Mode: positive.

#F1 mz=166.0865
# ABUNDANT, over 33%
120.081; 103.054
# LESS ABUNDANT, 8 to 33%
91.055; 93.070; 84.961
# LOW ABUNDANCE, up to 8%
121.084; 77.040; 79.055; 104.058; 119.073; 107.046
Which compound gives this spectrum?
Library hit: Phenylalanine; C9H11NO2; [M+H]+; NC(Cc1ccccc1)C(=O)O. Compound class: Carboxylic acids and derivatives. Retention 0.6 min.
Peak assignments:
  m/z 79.055 C6H7+ (C3H5NO2 lost)
  m/z 91.055 C7H7+ benzyl/tropylium
  m/z 93.070 C7H9+ (C2H3NO2 lost)
  m/z 103.054 C8H7+ (CH5NO2 lost)
  m/z 120.081 C8H10N+ phenylalanine immonium

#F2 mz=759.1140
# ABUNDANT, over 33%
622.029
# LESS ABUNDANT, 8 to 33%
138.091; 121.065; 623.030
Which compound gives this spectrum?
No confident match or formula. Retention 0.5 min.

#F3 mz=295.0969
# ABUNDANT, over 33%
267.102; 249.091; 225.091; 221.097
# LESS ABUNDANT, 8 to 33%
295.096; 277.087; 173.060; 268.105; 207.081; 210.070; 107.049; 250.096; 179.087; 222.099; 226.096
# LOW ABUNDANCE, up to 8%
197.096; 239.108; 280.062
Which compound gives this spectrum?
The ion is C18H15O4+. Estimated probability 1.00. Retention 3.8 min.
Peak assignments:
  m/z 107.049 C7H7O+
  m/z 173.060 C11H9O2+
  m/z 197.096 C14H13O+ (C4H2O3 lost)
  m/z 207.081 C15H11O+ (C3H4O3 lost)
  m/z 221.097 C16H13O+ (C2H2O3 lost)
  m/z 225.091 C15H13O2+ (C3H2O2 lost)
  m/z 239.108 C16H15O2+ (C2O2 lost)
  m/z 249.091 C17H13O2+ (CH2O2 lost)
  m/z 267.102 C17H15O3+ (CO lost)
  m/z 277.087 C18H13O3+ (H2O lost)
  m/z 295.096 C18H15O4+ (precursor)

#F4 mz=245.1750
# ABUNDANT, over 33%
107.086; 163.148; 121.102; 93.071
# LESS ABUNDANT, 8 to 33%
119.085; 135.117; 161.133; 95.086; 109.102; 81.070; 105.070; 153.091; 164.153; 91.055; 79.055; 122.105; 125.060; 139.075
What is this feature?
C13H25O4+; most likely C13H24O4 as [M+H]+. No structure assigned. Likely class: Prenol lipids. Estimated probability 0.95. Retention 3.3 min.
Peak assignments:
  m/z 79.055 C6H7+
  m/z 81.070 C6H9+
  m/z 91.055 C7H7+
  m/z 93.071 C7H9+
  m/z 95.086 C7H11+
  m/z 105.070 C8H9+
  m/z 107.086 C8H11+
  m/z 109.102 C8H13+
  m/z 119.085 C9H11+
  m/z 121.102 C9H13+
  m/z 125.060 C7H9O2+
  m/z 135.117 C10H15+
  m/z 161.133 C12H17+ (CH8O4 lost)
  m/z 163.148 C12H19+ (CH6O4 lost)

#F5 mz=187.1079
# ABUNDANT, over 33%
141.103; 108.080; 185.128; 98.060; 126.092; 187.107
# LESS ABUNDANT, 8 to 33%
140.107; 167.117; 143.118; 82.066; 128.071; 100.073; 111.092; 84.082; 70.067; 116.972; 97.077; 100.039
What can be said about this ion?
The ion is C8H15N2O3+. Estimated probability 0.98. Retention 0.3 min.
Peak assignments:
  m/z 82.066 C5H8N+
  m/z 97.077 C5H9N2+ (C3H6O3 lost)
  m/z 98.060 C5H8NO+ (C3H7NO2 lost)
  m/z 100.039 C4H6NO2+ (C4H9NO lost)
  m/z 111.092 C6H11N2+ (C2H4O3 lost)
  m/z 126.092 C7H12NO+ (CH3NO2 lost)
  m/z 128.071 C6H10NO2+ (C2H5NO lost)
  m/z 141.103 C7H13N2O+ (CH2O2 lost)
  m/z 143.118 C7H15N2O+ (CO2 lost)
  m/z 187.107 C8H15N2O3+ (precursor)

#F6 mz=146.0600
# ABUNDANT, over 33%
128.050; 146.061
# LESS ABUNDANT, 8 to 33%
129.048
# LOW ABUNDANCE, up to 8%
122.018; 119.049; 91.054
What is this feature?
The ion is C9H8NO+. Likely class: Isoquinolines and derivatives. Estimated probability 1.00. Retention 3.1 min.
Peak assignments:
  m/z 119.049 C8H7O+ (HCN lost)
  m/z 128.050 C9H6N+ (H2O lost)
  m/z 146.061 C9H8NO+ (precursor)

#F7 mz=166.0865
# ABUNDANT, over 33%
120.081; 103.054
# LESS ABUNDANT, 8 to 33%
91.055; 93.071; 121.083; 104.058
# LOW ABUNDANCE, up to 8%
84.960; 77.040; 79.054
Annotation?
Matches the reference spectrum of Phenylalanine. Formula C9H11NO2, ion [M+H]+, structure NC(Cc1ccccc1)C(=O)O. (Organic acids and derivatives > Carboxylic acids and derivatives). Retention 0.6 min.
Peak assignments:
  m/z 79.054 C6H7+ (C3H5NO2 lost)
  m/z 91.055 C7H7+ benzyl/tropylium
  m/z 93.071 C7H9+ (C2H3NO2 lost)
  m/z 103.054 C8H7+ (CH5NO2 lost)
  m/z 120.081 C8H10N+ phenylalanine immonium

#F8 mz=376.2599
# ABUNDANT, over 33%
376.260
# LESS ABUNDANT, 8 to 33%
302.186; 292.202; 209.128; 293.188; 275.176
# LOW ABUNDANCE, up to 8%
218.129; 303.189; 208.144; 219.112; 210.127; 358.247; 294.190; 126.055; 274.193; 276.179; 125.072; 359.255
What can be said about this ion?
The ion is C21H34N3O3+. Likely class: Benzene and substituted derivatives. Estimated probability 0.94. Retention 5.4 min.
Peak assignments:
  m/z 126.055 C6H8NO2+
  m/z 208.144 C11H18N3O+
  m/z 209.128 C11H17N2O2+
  m/z 218.129 C12H16N3O+
  m/z 219.112 C12H15N2O2+
  m/z 275.176 C16H23N2O2+
  m/z 292.202 C16H26N3O2+ (C5H8O lost)
  m/z 293.188 C16H25N2O3+ (C5H9N lost)
  m/z 302.186 C17H24N3O2+ (C4H10O lost)
  m/z 376.260 C21H34N3O3+ (precursor)

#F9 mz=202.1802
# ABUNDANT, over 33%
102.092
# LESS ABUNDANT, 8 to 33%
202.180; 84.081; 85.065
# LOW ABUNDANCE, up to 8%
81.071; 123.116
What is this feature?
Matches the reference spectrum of 4-Hydroxy-1-(2-hydroxyethyl)-2,2,6,6-tetramethylpiperidine. Formula C11H23NO2, ion [M+H]+, structure CC1(C)CC(O)CC(C)(C)N1CCO. Retention 0.4 min.
Peak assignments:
  m/z 81.071 C6H9+
  m/z 84.081 C5H10N+ tetrahydropyridinium (piperidine type)
  m/z 85.065 C5H9O+
  m/z 102.092 C5H12NO+
  m/z 202.180 C11H24NO2+ (precursor)

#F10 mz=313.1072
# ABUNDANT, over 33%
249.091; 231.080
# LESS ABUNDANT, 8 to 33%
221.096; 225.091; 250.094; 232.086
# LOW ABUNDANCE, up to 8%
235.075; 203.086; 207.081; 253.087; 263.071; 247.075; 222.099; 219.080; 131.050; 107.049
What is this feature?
C18H17O5+; most likely C18H16O5 as [M+H]+. No structure assigned. Estimated probability 0.97. Retention 3.6 min.
Peak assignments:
  m/z 203.086 C16H11+
  m/z 207.081 C15H11O+
  m/z 219.080 C16H11O+ (C2H6O4 lost)
  m/z 221.096 C16H13O+ (C2H4O4 lost)
  m/z 225.091 C15H13O2+ (C3H4O3 lost)
  m/z 231.080 C17H11O+ (CH6O4 lost)
  m/z 235.075 C16H11O2+ (C2H6O3 lost)
  m/z 247.075 C17H11O2+ (CH6O3 lost)
  m/z 249.091 C17H13O2+ (CH2O2 + H2O lost)
  m/z 253.087 C16H13O3+ (C2H4O2 lost)
  m/z 263.071 C17H11O3+ (CH6O2 lost)

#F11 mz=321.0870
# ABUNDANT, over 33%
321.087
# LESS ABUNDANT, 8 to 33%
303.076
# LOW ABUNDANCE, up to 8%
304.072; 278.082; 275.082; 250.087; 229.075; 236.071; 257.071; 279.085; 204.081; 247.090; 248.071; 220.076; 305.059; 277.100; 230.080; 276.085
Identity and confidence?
C18H13N2O4+; most likely C18H12N2O4 as [M+H]+. No structure assigned. Estimated probability 0.96. Retention 3.7 min.
Peak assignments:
  m/z 204.081 C15H10N+
  m/z 220.076 C15H10NO+
  m/z 229.075 C16H9N2+ (C2H4O4 lost)
  m/z 236.071 C15H10NO2+ (C3H3NO2 lost)
  m/z 248.071 C16H10NO2+ (C2H3NO2 lost)
  m/z 250.087 C16H12NO2+ (C2HNO2 lost)
  m/z 257.071 C17H9N2O+ (CH2O2 + H2O lost)
  m/z 275.082 C17H11N2O2+ (CH2O2 lost)
  m/z 278.082 C17H12NO3+ (HNCO lost)
  m/z 303.076 C18H11N2O3+ (H2O lost)
  m/z 321.087 C18H13N2O4+ (precursor)

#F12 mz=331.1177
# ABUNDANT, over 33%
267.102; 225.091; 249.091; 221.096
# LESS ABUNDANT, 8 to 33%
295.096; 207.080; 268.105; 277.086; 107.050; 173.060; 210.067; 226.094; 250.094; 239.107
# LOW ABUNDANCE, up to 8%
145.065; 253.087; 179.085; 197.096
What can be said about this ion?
C18H19O6+; most likely C18H18O6 as [M+H]+. No structure assigned. Estimated probability 1.00. Retention 3.7 min.
Peak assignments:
  m/z 107.050 C7H7O+
  m/z 145.065 C10H9O+
  m/z 173.060 C11H9O2+
  m/z 179.085 C14H11+
  m/z 197.096 C14H13O+
  m/z 207.080 C15H11O+
  m/z 210.067 C14H10O2+•
  m/z 221.096 C16H13O+
  m/z 225.091 C15H13O2+
  m/z 239.107 C16H15O2+ (C2H4O4 lost)
  m/z 249.091 C17H13O2+ (CH6O4 lost)
  m/z 253.087 C16H13O3+ (C2H6O3 lost)
  m/z 267.102 C17H15O3+ (CH2O2 + H2O lost)
  m/z 277.086 C18H13O3+ (3 H2O lost)
  m/z 295.096 C18H15O4+ (2 H2O lost)

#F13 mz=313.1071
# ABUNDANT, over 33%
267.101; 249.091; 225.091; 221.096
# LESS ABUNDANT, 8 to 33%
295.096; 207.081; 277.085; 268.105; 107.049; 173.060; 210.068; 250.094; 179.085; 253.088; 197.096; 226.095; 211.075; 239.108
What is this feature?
The ion is C18H17O5+. Estimated probability 1.00. Retention 3.8 min.
Peak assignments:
  m/z 107.049 C7H7O+
  m/z 173.060 C11H9O2+
  m/z 179.085 C14H11+
  m/z 197.096 C14H13O+
  m/z 207.081 C15H11O+
  m/z 210.068 C14H10O2+•
  m/z 211.075 C14H11O2+
  m/z 221.096 C16H13O+ (C2H4O4 lost)
  m/z 225.091 C15H13O2+ (C3H4O3 lost)
  m/z 239.108 C16H15O2+ (C2H2O3 lost)
  m/z 249.091 C17H13O2+ (CH2O2 + H2O lost)
  m/z 267.101 C17H15O3+ (CH2O2 lost)
  m/z 277.085 C18H13O3+ (2 H2O lost)
  m/z 295.096 C18H15O4+ (H2O lost)

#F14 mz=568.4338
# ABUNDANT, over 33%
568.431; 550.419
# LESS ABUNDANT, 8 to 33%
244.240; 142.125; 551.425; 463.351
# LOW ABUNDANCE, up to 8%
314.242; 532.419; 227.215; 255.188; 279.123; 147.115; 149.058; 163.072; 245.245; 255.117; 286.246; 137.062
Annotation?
No annotation. Retention 4.5 min.

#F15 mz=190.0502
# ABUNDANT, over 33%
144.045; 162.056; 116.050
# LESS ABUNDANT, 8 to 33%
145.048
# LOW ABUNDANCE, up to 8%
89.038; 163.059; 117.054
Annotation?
Putatively Kynurenic acid (C10H7NO3, [M+H]+): c1c(C(=O)O)[nH]c2ccccc2c1=O. Class: Organoheterocyclic compounds / Quinolines and derivatives. Retention 3.5 min.
Peak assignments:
  m/z 89.038 C7H5+
  m/z 116.050 C8H6N+ (C2H2O3 lost)
  m/z 144.045 C9H6NO+ (CH2O2 lost)
  m/z 162.056 C9H8NO2+ (CO lost)

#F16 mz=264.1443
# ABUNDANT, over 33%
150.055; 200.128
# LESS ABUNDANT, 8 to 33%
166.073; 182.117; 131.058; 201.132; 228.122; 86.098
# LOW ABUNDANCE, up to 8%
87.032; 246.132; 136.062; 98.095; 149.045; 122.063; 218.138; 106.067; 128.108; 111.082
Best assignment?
C11H22NO6+; most likely C11H21NO6 as [M+H]+. No structure assigned. Likely class: Carboxylic acids and derivatives. Estimated probability 0.94. Retention 0.4 min.
Peak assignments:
  m/z 128.108 C7H14NO+
  m/z 149.045 C5H9O5+
  m/z 150.055 C8H8NO2+
  m/z 200.128 C10H18NO3+ (CH2O2 + H2O lost)
  m/z 218.138 C10H20NO4+ (CH2O2 lost)
Possible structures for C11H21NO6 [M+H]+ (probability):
  0.12 CC(C)CC(NCC(=O)C(O)C(O)CO)C(=O)O
  0.11 CC(C)CC(NCC1(O)OCC(O)C1O)C(=O)O (in silico)
  0.77 not listed

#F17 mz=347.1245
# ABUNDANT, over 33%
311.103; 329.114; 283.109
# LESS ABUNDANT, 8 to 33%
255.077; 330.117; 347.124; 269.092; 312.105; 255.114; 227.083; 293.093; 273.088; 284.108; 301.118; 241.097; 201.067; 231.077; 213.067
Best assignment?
C17H19N2O6+; most likely C17H18N2O6 as [M+H]+. No structure assigned. Estimated probability 0.87. Retention 3.5 min.
Peak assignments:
  m/z 201.067 C11H9N2O2+
  m/z 213.067 C12H9N2O2+
  m/z 227.083 C13H11N2O2+
  m/z 231.077 C12H11N2O3+
  m/z 241.097 C14H13N2O2+
  m/z 255.077 C14H11N2O3+ (C3H8O3 lost)
  m/z 255.114 C15H15N2O2+ (C2H4O4 lost)
  m/z 269.092 C15H13N2O3+ (C2H6O3 lost)
  m/z 273.088 C14H13N2O4+ (C3H6O2 lost)
  m/z 283.109 C16H15N2O3+ (CH2O2 + H2O lost)
  m/z 293.093 C17H13N2O3+ (3 H2O lost)
  m/z 301.118 C16H17N2O4+ (CH2O2 lost)
  m/z 311.103 C17H15N2O4+ (2 H2O lost)
  m/z 329.114 C17H17N2O5+ (H2O lost)
  m/z 347.124 C17H19N2O6+ (precursor)
Possible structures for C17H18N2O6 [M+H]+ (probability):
  0.20 O=Cc1cc(CCC(=O)O)c(Cc2[nH]c(C=O)cc2CCC(=O)O)[nH]1
  0.80 not listed

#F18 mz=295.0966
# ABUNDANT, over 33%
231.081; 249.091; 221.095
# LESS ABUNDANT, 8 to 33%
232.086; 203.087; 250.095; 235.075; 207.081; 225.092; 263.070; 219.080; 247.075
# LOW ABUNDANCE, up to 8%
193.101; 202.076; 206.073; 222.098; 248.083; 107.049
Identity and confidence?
The ion is C18H15O4+. Estimated probability 1.00. Retention 3.6 min.
Peak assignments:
  m/z 107.049 C7H7O+
  m/z 193.101 C15H13+
  m/z 207.081 C15H11O+ (C3H4O3 lost)
  m/z 219.080 C16H11O+ (C2H4O3 lost)
  m/z 225.092 C15H13O2+ (C3H2O2 lost)
  m/z 231.081 C17H11O+ (CH2O2 + H2O lost)
  m/z 235.075 C16H11O2+ (C2H4O2 lost)
  m/z 247.075 C17H11O2+ (CH4O2 lost)
  m/z 249.091 C17H13O2+ (CH2O2 lost)
  m/z 263.070 C17H11O3+ (CH4O lost)

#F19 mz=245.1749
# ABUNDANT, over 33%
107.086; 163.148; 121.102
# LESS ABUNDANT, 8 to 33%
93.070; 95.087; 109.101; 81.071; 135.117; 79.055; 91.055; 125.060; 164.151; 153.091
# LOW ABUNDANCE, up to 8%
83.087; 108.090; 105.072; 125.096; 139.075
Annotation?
The ion is C13H25O4+. Likely class: Prenol lipids. Estimated probability 1.00. Retention 3.3 min.
Peak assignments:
  m/z 81.071 C6H9+
  m/z 91.055 C7H7+
  m/z 93.070 C7H9+
  m/z 95.087 C7H11+
  m/z 107.086 C8H11+
  m/z 109.101 C8H13+
  m/z 121.102 C9H13+
  m/z 125.060 C7H9O2+
  m/z 125.096 C8H13O+
  m/z 135.117 C10H15+
  m/z 163.148 C12H19+ (CH6O4 lost)

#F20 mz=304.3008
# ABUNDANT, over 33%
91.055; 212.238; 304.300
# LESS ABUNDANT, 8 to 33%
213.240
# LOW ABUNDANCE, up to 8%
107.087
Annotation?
[M]+ of C21H38N: Benzododecinium, CCCCCCCCCCCC[N+](C)(C)Cc1ccccc1, or an isomer much like it. Likely class: Benzene and substituted derivatives. Estimated probability 0.96. Retention 6.2 min.
Peak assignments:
  m/z 91.055 C7H7+
  m/z 212.238 C14H30N+ (C7H8 lost)
  m/z 304.300 C21H38N+ (precursor)
Possible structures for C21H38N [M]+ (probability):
  0.96 Benzododecinium, CCCCCCCCCCCC[N+](C)(C)Cc1ccccc1
  0.04 not listed

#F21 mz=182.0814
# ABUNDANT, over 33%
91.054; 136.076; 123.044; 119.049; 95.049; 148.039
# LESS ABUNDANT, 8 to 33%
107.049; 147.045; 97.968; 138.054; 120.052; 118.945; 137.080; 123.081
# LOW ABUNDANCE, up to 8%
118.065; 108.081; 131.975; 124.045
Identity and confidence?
Level 3: C9H11NO3 | [M+H]+ | Tyrosine or isomer | NC(Cc1ccc(O)cc1)C(=O)O. (Carboxylic acids and derivatives). Retention 0.4 min.
Peak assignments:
  m/z 91.054 C7H7+ (C2H5NO3 lost)
  m/z 95.049 C6H7O+ (C3H5NO2 lost)
  m/z 107.049 C7H7O+ (C2H5NO2 lost)
  m/z 119.049 C8H7O+ (CH5NO2 lost)
  m/z 136.076 C8H10NO+ (CH2O2 lost)

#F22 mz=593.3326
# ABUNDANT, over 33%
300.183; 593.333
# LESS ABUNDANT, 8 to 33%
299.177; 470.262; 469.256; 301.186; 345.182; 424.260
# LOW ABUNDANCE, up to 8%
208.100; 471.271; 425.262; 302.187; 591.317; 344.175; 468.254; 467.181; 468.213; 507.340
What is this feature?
C33H45N4O6+; most likely C33H44N4O6 as [M+H]+. No structure assigned. Likely class: Tetrapyrroles and derivatives. Estimated probability 0.95. Retention 4.3 min.
Peak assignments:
  m/z 299.177 C18H23N2O2+
  m/z 300.183 C18H24N2O2+•
  m/z 345.182 C19H25N2O4+
  m/z 424.260 C25H34N3O3+
  m/z 469.256 C26H35N3O5+•
  m/z 593.333 C33H45N4O6+ (precursor)
Possible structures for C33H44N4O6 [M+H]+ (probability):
  0.49 Urobilinogen, CCC1=C(C)C(Cc2[nH]c(Cc3[nH]c(CC4NC(=O)C(C)=C4CC)c(C)c3CCC(=O)O)c(CCC(=O)O)c2C)NC1=O
  0.04 CCC=C(C)C(Cc1[nH]c(C=C2N=C(CC3NC(=O)C(C)=C3CC)C(C)=C2CCC(=O)O)c(CCC(=O)O)c1C)NC=O
  0.47 not listed

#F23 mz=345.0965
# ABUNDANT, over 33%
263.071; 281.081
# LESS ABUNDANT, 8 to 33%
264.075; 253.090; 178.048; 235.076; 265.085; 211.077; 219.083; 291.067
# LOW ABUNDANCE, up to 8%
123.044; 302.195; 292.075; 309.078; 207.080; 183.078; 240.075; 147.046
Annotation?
C18H17O7+; most likely C18H16O7 as [M+H]+. No structure assigned. Estimated probability 0.96. Retention 3.1 min.
Peak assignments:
  m/z 207.080 C15H11O+
  m/z 211.077 C14H11O2+
  m/z 235.076 C16H11O2+
  m/z 263.071 C17H11O3+ (CH6O4 lost)
  m/z 265.085 C17H13O3+ (CH4O4 lost)
  m/z 281.081 C17H13O4+ (CH2O2 + H2O lost)
  m/z 291.067 C18H11O4+ (3 H2O lost)

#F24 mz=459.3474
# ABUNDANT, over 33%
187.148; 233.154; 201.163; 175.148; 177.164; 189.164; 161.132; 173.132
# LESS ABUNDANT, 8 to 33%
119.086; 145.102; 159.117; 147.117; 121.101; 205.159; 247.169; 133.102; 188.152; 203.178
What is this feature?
C29H47O4+; most likely C29H46O4 as [M+H]+. No structure assigned. Likely class: Prenol lipids. Estimated probability 0.98. Retention 5.9 min.
Peak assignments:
  m/z 119.086 C9H11+
  m/z 121.101 C9H13+
  m/z 133.102 C10H13+
  m/z 145.102 C11H13+
  m/z 147.117 C11H15+
  m/z 159.117 C12H15+
  m/z 173.132 C13H17+
  m/z 175.148 C13H19+
  m/z 177.164 C13H21+
  m/z 187.148 C14H19+
  m/z 189.164 C14H21+
  m/z 201.163 C15H21+
  m/z 205.159 C14H21O+
  m/z 233.154 C15H21O2+
  m/z 247.169 C16H23O2+

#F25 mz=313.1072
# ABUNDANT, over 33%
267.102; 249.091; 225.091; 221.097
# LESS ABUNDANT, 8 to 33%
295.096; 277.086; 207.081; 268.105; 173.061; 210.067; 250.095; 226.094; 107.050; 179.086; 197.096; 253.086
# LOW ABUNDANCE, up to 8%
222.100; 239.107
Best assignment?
The ion is C18H17O5+. Estimated probability 1.00. Retention 3.7 min.
Peak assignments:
  m/z 107.050 C7H7O+
  m/z 173.061 C11H9O2+
  m/z 179.086 C14H11+
  m/z 197.096 C14H13O+
  m/z 207.081 C15H11O+
  m/z 210.067 C14H10O2+•
  m/z 221.097 C16H13O+ (C2H4O4 lost)
  m/z 225.091 C15H13O2+ (C3H4O3 lost)
  m/z 239.107 C16H15O2+ (C2H2O3 lost)
  m/z 249.091 C17H13O2+ (CH2O2 + H2O lost)
  m/z 253.086 C16H13O3+ (C2H4O2 lost)
  m/z 267.102 C17H15O3+ (CH2O2 lost)
  m/z 277.086 C18H13O3+ (2 H2O lost)
  m/z 295.096 C18H15O4+ (H2O lost)

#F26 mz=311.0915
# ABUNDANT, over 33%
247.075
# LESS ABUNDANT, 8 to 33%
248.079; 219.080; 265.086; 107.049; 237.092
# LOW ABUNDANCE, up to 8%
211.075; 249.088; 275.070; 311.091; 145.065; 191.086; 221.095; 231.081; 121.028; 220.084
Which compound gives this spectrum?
C18H15O5+; most likely C18H14O5 as [M+H]+. No structure assigned. Estimated probability 0.88. Retention 3.5 min.
Peak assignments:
  m/z 107.049 C7H7O+
  m/z 145.065 C10H9O+
  m/z 191.086 C15H11+
  m/z 211.075 C14H11O2+
  m/z 219.080 C16H11O+ (C2H4O4 lost)
  m/z 221.095 C16H13O+ (C2H2O4 lost)
  m/z 231.081 C17H11O+ (CH4O4 lost)
  m/z 237.092 C16H13O2+ (C2H2O3 lost)
  m/z 247.075 C17H11O2+ (CH2O2 + H2O lost)
  m/z 265.086 C17H13O3+ (CH2O2 lost)
  m/z 275.070 C18H11O3+ (2 H2O lost)
  m/z 311.091 C18H15O5+ (precursor)

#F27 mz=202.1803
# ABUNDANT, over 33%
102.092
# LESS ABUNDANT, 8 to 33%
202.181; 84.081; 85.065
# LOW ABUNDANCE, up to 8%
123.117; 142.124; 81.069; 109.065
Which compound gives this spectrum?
Tentative: 4-Hydroxy-1-(2-hydroxyethyl)-2,2,6,6-tetramethylpiperidine (C11H23NO2, [M+H]+), C1(O)CC(C)(C)N(CCO)C(C)(C)C1, or a close isomer. Retention 0.4 min.
Peak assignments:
  m/z 81.069 C6H9+
  m/z 84.081 C5H10N+
  m/z 85.065 C5H9O+
  m/z 102.092 C5H12NO+
  m/z 123.117 C9H15+ (C2H9NO2 lost)
  m/z 202.181 C11H24NO2+ (precursor)

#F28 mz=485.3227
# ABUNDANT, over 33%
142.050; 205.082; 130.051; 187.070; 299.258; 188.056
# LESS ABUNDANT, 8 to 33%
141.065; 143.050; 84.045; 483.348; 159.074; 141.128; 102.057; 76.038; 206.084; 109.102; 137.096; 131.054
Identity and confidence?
C25H45N2O7+; most likely C25H44N2O7 as [M+H]+. No structure assigned. Likely class: Carboxylic acids and derivatives. Estimated probability 0.97. Retention 5.9 min.
Peak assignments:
  m/z 84.045 C4H6NO+
  m/z 109.102 C8H13+
  m/z 130.051 C5H8NO3+
  m/z 137.096 C9H13O+
  m/z 141.128 C9H17O+
  m/z 142.050 C6H8NO3+
  m/z 188.056 C7H10NO5+
  m/z 205.082 C7H13N2O5+
  m/z 299.258 C18H35O3+

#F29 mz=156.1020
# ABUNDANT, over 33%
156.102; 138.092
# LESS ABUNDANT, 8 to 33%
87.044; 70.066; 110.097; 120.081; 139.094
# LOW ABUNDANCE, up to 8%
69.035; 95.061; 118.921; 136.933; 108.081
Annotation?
C8H14NO2+; most likely C8H13NO2 as [M+H]+. No structure assigned. Estimated probability 0.99. Retention 0.3 min.
Peak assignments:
  m/z 70.066 C4H8N+ (C4H6O2 lost)
  m/z 87.044 C4H7O2+ (C4H7N lost)
  m/z 110.097 C7H12N+ (CH2O2 lost)
  m/z 120.081 C8H10N+ (2 H2O lost)
  m/z 138.092 C8H12NO+ (H2O lost)
  m/z 156.102 C8H14NO2+ (precursor)
Possible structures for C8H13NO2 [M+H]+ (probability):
  0.32 Laburninic acid, O=C(O)C1CCN2CCCC12
  0.68 not listed

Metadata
Organism: Ceratotherium simum simum
Acquired on: maXis
Preparation in this study: Fecal extracts from a standard methanol extraction; C18 reversed-phase UHPLC with positive-mode LC-MS/MS on a Bruker maXis Impact.
Study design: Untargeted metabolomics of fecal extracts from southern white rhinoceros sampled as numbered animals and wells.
Sample metadata: method: C18 RP-UHPLC, positive mode, Bruker maXis Impact; material: feces; extract: methanol
Title: SD Zoo - TheWilds - Maxis
